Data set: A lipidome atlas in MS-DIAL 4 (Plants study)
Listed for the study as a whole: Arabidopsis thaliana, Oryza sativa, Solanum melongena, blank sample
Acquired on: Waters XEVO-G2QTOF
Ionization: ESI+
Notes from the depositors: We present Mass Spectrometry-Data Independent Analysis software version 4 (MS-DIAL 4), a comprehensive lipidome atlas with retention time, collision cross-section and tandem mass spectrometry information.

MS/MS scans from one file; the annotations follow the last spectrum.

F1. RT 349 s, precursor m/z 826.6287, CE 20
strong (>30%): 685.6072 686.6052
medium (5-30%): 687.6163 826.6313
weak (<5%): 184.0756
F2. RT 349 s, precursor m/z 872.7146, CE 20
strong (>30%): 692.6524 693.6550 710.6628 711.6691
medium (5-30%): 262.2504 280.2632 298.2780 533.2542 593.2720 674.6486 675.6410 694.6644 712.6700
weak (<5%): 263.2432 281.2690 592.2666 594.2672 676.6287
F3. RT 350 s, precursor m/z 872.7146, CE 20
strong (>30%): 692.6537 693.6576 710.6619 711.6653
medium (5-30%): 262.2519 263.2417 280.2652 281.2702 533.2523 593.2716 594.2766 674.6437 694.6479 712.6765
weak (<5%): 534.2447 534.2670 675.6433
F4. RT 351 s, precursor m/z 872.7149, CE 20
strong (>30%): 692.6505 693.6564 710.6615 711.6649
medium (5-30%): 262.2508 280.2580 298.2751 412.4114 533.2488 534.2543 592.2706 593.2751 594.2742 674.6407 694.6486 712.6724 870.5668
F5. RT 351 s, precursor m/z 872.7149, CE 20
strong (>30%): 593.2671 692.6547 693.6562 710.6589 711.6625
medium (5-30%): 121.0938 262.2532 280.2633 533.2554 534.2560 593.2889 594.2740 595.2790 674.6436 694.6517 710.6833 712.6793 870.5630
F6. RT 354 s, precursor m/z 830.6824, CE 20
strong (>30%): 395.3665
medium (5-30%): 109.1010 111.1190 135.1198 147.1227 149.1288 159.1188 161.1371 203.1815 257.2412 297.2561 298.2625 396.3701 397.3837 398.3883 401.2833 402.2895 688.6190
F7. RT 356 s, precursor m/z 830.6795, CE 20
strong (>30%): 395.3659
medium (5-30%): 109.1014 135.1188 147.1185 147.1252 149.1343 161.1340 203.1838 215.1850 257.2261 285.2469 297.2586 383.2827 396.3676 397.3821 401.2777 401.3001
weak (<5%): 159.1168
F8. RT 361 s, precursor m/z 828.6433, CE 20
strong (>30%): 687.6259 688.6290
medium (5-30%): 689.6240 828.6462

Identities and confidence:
F1 (826.6287): [M+H]+ of PE 42:3, C47H88NO8P.
Annotated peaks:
  826.6313 C47H89NO8P+ (precursor)
  184.0756 C12H10NO+
F2 (872.7146): Ion C50H98NO10+, likely [M+H]+ of C50H97NO10; structure open.
Annotated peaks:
  711.6691 C48H87O3+
  710.6628 C48H86O3+•
  694.6644 C48H86O2+•
  692.6524 C48H84O2+•
  676.6287 C43H82NO4+
  674.6486 C44H84NO3+
  280.2632 C18H34NO+
F3 (872.7146): Ion C50H98NO10+, likely [M+H]+ of C50H97NO10; structure open. Likely class: Sphingolipids.
Annotated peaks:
  712.6765 C48H88O3+•
  711.6653 C48H87O3+
  710.6619 C48H86O3+•
  693.6576 C48H85O2+
  692.6537 C44H86NO4+
  675.6433 C48H83O+
  674.6437 C44H84NO3+
  280.2652 C18H34NO+
F4 (872.7149): Ion formula C50H98NO10+; adduct and structure open.
Annotated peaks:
  712.6724 C48H88O3+•
  710.6615 C48H86O3+•
  693.6564 C48H85O2+
  692.6505 C48H84O2+•
  674.6407 C48H82O+•
  298.2751 C18H36NO2+
F5 (872.7149): Ion C50H98NO10+, likely [M+H]+ of C50H97NO10; structure open. Likely class: Sphingolipids.
Annotated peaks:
  712.6793 C44H90NO5+
  710.6833 C48H88NO2+
  710.6589 C48H86O3+•
  694.6517 C47H84NO2+
  692.6547 C44H86NO4+
  674.6436 C44H84NO3+
  280.2633 C18H34NO+
  262.2532 C18H32N+
F6 (830.6824): Ion C51H92NO7+, likely [M+NH4]+ of C51H88O7; structure open.
Annotated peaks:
  401.2833 C29H37O+
  397.3837 C29H49+
  395.3665 C29H47+
  109.1010 C8H13+
Structure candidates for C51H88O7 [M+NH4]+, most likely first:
  16:0-Glc-Stigmasterol, CCCCCCCCCCCCCCCC(=O)OCC1OC(OC2CCC3(C)C(=CCC4C3CCC3(C)C(C(C)C=CC(CC)C(C)C)CCC43)C2)C(O)C(O)C1O (0.30)
  C=C(C)C(CC)CCC(C)C1CCC2C3CC=C4CC(OC5OC(COC(=O)CCCCCCCCCCCCCCC)C(O)C(O)C5O)CCC4(C)C3CCC12C (0.10)
  cholesteryl 6-O-oleoyl-glucoside, CCCCCCCCC=CCCCCCCCC(=O)OCC1OC(OC2CCC3(C)C(=CCC4C3CCC3(C)C(C(C)CCCC(C)C)CCC43)C2)C(O)C(O)C1O (0.08)
  Isofucosterol 3-O-[6-O-Hexadecanoyl-b-glucopyranoside], CC=C(CCC(C)C1CCC2C3CC=C4CC(OC5OC(COC(=O)CCCCCCCCCCCCCCC)C(O)C(O)C5O)CCC4(C)C3CCC12C)C(C)C (0.04)
  CCCCCCCCCCCCCCCCC(=O)OCC1OC(OC2CCC3(C)C(=CCC4C3CCC3(C)C(C(C)C=CC(C)C(C)C)CCC43)C2)C(O)C(O)C1O (0.04)
  other (0.44)
F7 (830.6795): C51H88O7, [M+NH4]+: CCCCCCCCCCCCCCCC(=O)OCC1OC(OC2CCC3(C)C(=CCC4C3CCC3(C)C(C(C)C=CC(CC)C(C)C)CCC43)C2)C(O)C(O)C1O or an isomer (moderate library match). The spectrum does not place double bonds or branches.
Annotated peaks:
  395.3659 C29H47+
  297.2586 C22H33+
  257.2261 C19H29+
  161.1340 C12H17+
  159.1168 C12H15+
  109.1014 C8H13+
F8 (828.6433): Level 3: PE 42:2 | C47H90NO8P | [M+H]+.
Annotated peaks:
  828.6462 C47H91NO8P+ (precursor)
  689.6240 C41H86O5P+
  688.6290 C44H82NO4+
